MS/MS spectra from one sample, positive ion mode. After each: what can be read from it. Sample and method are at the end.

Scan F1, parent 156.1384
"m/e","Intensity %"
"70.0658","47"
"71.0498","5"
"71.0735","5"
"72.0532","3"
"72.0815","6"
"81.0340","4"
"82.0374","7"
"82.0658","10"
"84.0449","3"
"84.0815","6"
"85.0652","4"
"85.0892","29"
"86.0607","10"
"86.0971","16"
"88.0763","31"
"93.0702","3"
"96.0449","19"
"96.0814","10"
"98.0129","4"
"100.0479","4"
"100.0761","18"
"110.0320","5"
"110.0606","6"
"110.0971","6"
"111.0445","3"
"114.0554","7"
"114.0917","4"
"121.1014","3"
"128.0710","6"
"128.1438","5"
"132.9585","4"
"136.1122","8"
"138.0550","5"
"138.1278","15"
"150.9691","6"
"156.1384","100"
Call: Ion C9H18NO+, likely [M+H]+ of C9H17NO; structure open. Confidence 0.73. RT = 3.5 min.
Annotated peaks: 156.1384 C9H18NO+ (precursor); 138.1278 C9H16N+; 128.1438 C8H18N+; 121.1014 C9H13+; 114.0917 C6H12NO+; 110.0971 C7H12N+; 100.0761 C5H10NO+; 96.0814 C6H10N+; 93.0702 C7H9+; 88.0763 C4H10NO+; 86.0971 C5H12N+; 86.0607 C4H8NO+; 85.0652 C5H9O+; 84.0815 C5H10N+; 84.0449 C4H6NO+; 82.0658 C5H8N+; 81.0340 C5H5O+; 72.0815 C4H10N+; 71.0498 C4H7O+; 70.0658 C4H8N+

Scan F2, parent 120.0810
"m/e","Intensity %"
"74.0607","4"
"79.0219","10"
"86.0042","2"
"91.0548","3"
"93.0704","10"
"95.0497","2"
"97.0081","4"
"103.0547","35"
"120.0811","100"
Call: Ion formula C8H10N+; adduct and structure open. Confidence 1.00. RT = 3.6 min.
Annotated peaks: 120.0811 C8H10N+ (precursor); 103.0547 C8H7+; 93.0704 C7H9+; 91.0548 C7H7+

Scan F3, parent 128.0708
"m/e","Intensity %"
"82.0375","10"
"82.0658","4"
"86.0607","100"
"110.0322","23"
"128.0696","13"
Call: Ion formula C6H10NO2+; adduct and structure open. Confidence 0.98. RT = 3.6 min.
Annotated peaks: 128.0696 C6H10NO2+ (precursor); 86.0607 C4H8NO+; 82.0658 C5H8N+

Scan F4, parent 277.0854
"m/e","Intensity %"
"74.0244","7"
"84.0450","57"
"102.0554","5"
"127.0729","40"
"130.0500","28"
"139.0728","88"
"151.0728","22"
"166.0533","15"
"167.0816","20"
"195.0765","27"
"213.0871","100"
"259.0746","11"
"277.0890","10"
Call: Ion formula C10H17N2O5S+; adduct and structure open. Likely class: Carboxylic acids and derivatives. Confidence 1.00. RT = 3.6 min.
Annotated peaks: 277.0890 C10H17N2O5S+ (precursor); 259.0746 C10H15N2O4S+; 213.0871 C9H13N2O4+; 195.0765 C9H11N2O3+; 167.0816 C8H11N2O2+; 166.0533 C5H12NO3S+; 130.0500 C5H8NO3+; 102.0554 C4H8NO2+; 84.0450 C4H6NO+; 74.0244 C2H4NO2+

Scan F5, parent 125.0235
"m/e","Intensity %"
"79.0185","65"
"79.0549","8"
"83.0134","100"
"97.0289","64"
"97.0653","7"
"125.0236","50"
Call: Ion formula probably C6H5O3+. Confidence 0.79. RT = 3.6 min.
Annotated peaks: 125.0236 C6H5O3+ (precursor); 97.0289 C5H5O2+; 83.0134 C4H3O2+; 79.0185 C5H3O+

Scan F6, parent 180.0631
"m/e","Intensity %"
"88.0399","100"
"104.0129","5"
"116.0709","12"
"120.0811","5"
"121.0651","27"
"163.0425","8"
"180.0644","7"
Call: Ion formula C7H11NNaO3+; adduct and structure open. Another ion of the same compound would help confirm this. Confidence 0.98. RT = 3.6 min.
Annotated peaks: 180.0644 C7H11NNaO3+ (precursor); 116.0709 C5H10NO2+; 88.0399 C3H6NO2+

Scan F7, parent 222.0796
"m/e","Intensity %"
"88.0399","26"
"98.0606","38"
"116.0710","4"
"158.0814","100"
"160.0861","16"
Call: Ion formula C8H16NO4S+; adduct and structure open. Likely class: Carboxylic acids and derivatives. Confidence 1.00. RT = 3.6 min.
Annotated peaks: 158.0814 C7H12NO3+; 116.0710 C5H10NO2+; 98.0606 C5H8NO+; 88.0399 C3H6NO2+

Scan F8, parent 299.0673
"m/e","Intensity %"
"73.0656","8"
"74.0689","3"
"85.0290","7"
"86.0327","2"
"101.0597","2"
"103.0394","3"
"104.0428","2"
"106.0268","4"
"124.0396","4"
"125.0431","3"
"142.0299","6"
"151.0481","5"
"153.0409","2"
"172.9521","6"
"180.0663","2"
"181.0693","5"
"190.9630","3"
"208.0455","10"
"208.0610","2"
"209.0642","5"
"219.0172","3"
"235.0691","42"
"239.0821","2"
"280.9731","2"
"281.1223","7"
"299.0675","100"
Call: Ion formula C10H16N2NaO5S+; adduct and structure open. Another ion of the same compound would help confirm this. Confidence 0.94. RT = 3.7 min.
Annotated peaks: 299.0675 C10H16N2NaO5S+ (precursor); 235.0691 C9H12N2NaO4+; 208.0610 C10H10NO4+; 208.0455 C7H9N2NaO4+•; 180.0663 C9H10NO3+; 172.9521 C3H2NaO5S+; 151.0481 C5H8N2NaO2+; 125.0431 C7H9S+; 124.0396 C6H6NO2+; 106.0268 C4H5NNaO+; 103.0394 C4H7O3+; 101.0597 C5H9O2+; 85.0290 C4H5O2+; 73.0656 C4H9O+

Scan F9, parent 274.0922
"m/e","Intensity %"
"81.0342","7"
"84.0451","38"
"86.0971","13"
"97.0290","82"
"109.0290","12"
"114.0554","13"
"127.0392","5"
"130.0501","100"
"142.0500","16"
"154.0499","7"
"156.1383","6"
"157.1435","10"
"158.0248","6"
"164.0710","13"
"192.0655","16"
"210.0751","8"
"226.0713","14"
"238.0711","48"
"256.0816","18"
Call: Ion formula C11H16NO7+; adduct and structure open. Likely class: Carboxylic acids and derivatives. Confidence 0.99. RT = 3.7 min.
Possible structures for C11H17NO8 [M+H-H2O]+ (probability): N-Fructosyl pyroglutamate, O=C(O)C1CCC(=O)N1CC1(O)OC(CO)C(O)C1O, p=0.12; O=C(O)C1CCC(=O)N1CC1(O)OCC(O)C(O)C1O, p=0.07; O=C(CN1C(=O)CCC1C(=O)O)C(O)C(O)C(O)CO, p=0.04; not listed, p=0.77
Annotated peaks: 256.0816 C11H14NO6+; 238.0711 C11H12NO5+; 226.0713 C10H12NO5+; 192.0655 C10H10NO3+; 164.0710 C9H10NO2+; 154.0499 C7H8NO3+; 142.0500 C6H8NO3+; 130.0501 C5H8NO3+; 127.0392 C6H7O3+; 114.0554 C5H8NO2+; 109.0290 C6H5O2+; 97.0290 C5H5O2+; 86.0971 C5H12N+; 84.0451 C4H6NO+; 81.0342 C5H5O+

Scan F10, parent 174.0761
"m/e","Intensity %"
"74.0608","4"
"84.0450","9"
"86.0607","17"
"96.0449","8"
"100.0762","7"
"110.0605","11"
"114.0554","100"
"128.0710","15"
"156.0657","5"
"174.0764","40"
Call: Ion formula C7H12NO4+; adduct and structure open. Likely class: Carboxylic acids and derivatives. Confidence 0.99. RT = 3.7 min.
Annotated peaks: 174.0764 C7H12NO4+ (precursor); 156.0657 C7H10NO3+; 128.0710 C6H10NO2+; 114.0554 C5H8NO2+; 110.0605 C6H8NO+; 100.0762 C5H10NO+; 96.0449 C5H6NO+; 86.0607 C4H8NO+; 84.0450 C4H6NO+; 74.0608 C3H8NO+

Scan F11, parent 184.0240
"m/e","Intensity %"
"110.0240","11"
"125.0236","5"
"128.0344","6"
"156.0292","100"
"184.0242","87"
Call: Ion formula C7H6NO5+; adduct and structure open. Confidence 1.00. RT = 3.8 min.
Annotated peaks: 184.0242 C7H6NO5+ (precursor); 156.0292 C6H6NO4+; 128.0344 C5H6NO3+; 125.0236 C6H5O3+; 110.0240 C5H4NO2+

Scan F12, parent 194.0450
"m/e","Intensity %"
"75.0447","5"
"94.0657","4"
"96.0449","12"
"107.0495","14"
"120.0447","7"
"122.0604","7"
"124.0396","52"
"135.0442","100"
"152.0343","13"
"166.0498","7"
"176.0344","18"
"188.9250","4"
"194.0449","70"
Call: Ion formula C9H8NO4+; adduct and structure open. Possibly formed in the source. Confidence 0.98. RT = 3.8 min.
Annotated peaks: 194.0449 C9H8NO4+ (precursor); 176.0344 C9H6NO3+; 166.0498 C8H8NO3+; 152.0343 C7H6NO3+; 135.0442 C8H7O2+; 124.0396 C6H6NO2+; 122.0604 C7H8NO+; 120.0447 C7H6NO+; 107.0495 C7H7O+; 96.0449 C5H6NO+; 94.0657 C6H8N+

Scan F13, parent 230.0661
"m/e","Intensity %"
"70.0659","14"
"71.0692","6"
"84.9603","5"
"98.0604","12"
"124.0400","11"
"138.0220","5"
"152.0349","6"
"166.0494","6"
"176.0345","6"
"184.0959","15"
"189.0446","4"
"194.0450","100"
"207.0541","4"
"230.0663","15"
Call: Ion C9H12NO6+, likely [M+H]+ of C9H11NO6; structure open. Confidence 0.90. RT = 3.8 min.
Possible structures for C9H11NO6 [M+H]+ (probability): Showdomycin, O=C1C=C(C2OC(CO)C(O)C2O)C(=O)N1, p=0.46; COC1=CC(=O)NC(=O)C1(O)CC(=O)CO (in silico), p=0.03; not listed, p=0.51
Annotated peaks: 230.0663 C9H12NO6+ (precursor); 194.0450 C9H8NO4+; 176.0345 C9H6NO3+; 166.0494 C8H8NO3+; 152.0349 C7H6NO3+; 124.0400 C6H6NO2+; 98.0604 C5H8NO+; 70.0659 C4H8N+

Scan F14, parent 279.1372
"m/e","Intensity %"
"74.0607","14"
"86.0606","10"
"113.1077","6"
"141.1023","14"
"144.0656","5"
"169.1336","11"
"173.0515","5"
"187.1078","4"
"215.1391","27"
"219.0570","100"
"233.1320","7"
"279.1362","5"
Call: Ion formula probably C11H23N2O4S+. Confidence 0.51. RT = 4.0 min.
Annotated peaks: 279.1362 C11H23N2O4S+ (precursor); 233.1320 C10H21N2O2S+; 215.1391 C10H19N2O3+; 187.1078 C8H15N2O3+; 169.1336 C9H17N2O+; 144.0656 C6H10NO3+; 141.1023 C7H13N2O+; 113.1077 C6H13N2+; 86.0606 C4H8NO+; 74.0607 C3H8NO+

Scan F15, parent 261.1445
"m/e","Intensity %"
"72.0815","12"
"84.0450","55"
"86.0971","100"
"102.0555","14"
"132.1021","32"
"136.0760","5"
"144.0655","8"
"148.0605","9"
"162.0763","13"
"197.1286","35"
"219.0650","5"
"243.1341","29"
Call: Ion C11H21N2O5+, likely [M+H]+ of C11H20N2O5; structure open. Likely class: Carboxylic acids and derivatives. Confidence 0.95. RT = 4.0 min.
Possible structures for C11H20N2O5 [M+H]+ (probability): glutamylisoleucine, CCC(C)C(NC(=O)C(N)CCC(=O)O)C(=O)O, p=0.43; Glu-Leu, CC(C)CC(NC(=O)C(N)CCC(=O)O)C(=O)O, p=0.03; gamma-Glu-Ile, CCC(C)C(NC(=O)CCC(N)C(=O)O)C(=O)O, p=0.03; not listed, p=0.51
Annotated peaks: 243.1341 C11H19N2O4+; 197.1286 C10H17N2O2+; 162.0763 C6H12NO4+; 148.0605 C5H10NO4+; 144.0655 C6H10NO3+; 136.0760 C8H10NO+; 132.1021 C6H14NO2+; 102.0555 C4H8NO2+; 86.0971 C5H12N+; 84.0450 C4H6NO+; 72.0815 C4H10N+

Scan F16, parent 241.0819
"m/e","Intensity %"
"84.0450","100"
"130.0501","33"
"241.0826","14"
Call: Ion formula C10H13N2O5+; adduct and structure open. Confidence 0.99. RT = 4.0 min.
Possible structures for C10H14N2O6 [M+H-H2O]+ (probability): PyroGlu-Glu, O=C(O)CCC(NC(=O)C1CCC(=O)N1)C(=O)O, p=0.21; O=C(O)CCC1N=C(O)C(CCC(=O)O)N=C1O, p=0.04; NC(CCC(=O)O)C(=O)N1C(=O)CCC1C(=O)O (in silico), p=0.03; not listed, p=0.72
Annotated peaks: 241.0826 C10H13N2O5+ (precursor); 130.0501 C5H8NO3+; 84.0450 C4H6NO+

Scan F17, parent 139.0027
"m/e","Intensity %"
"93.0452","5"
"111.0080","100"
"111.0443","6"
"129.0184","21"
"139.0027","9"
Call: Ion formula C6H3O4+; adduct and structure open. Confidence 0.98. RT = 4.0 min.
Possible structures for C6H6O6 [M+H-2H2O]+ (probability): Aconitic acid, O=C(O)C=C(CC(=O)O)C(=O)O, p=0.30; not listed, p=0.70
Annotated peaks: 139.0027 C6H3O4+ (precursor); 111.0080 C5H3O3+

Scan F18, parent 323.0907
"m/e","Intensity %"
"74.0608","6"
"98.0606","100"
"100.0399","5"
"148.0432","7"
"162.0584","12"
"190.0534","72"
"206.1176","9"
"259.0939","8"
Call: Ion C11H19N2O7S+, likely [M+H]+ of C11H18N2O7S; structure open. Confidence 0.90. RT = 4.0 min.
Possible structures for C11H18N2O7S [M+H]+ (probability): CC(=O)NC(CCS(C)=O)C(=O)NC(CC(=O)O)C(=O)O (in silico), p=0.16; not listed, p=0.84
Annotated peaks: 259.0939 C10H15N2O6+; 190.0534 C7H12NO3S+; 162.0584 C6H12NO2S+; 148.0432 C5H10NO2S+; 100.0399 C4H6NO2+; 98.0606 C5H8NO+; 74.0608 C3H8NO+

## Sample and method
Source given for the study: Streptomyces
Acquired on: Q Exactive
Extract: methanol
Genotype: wild type
Data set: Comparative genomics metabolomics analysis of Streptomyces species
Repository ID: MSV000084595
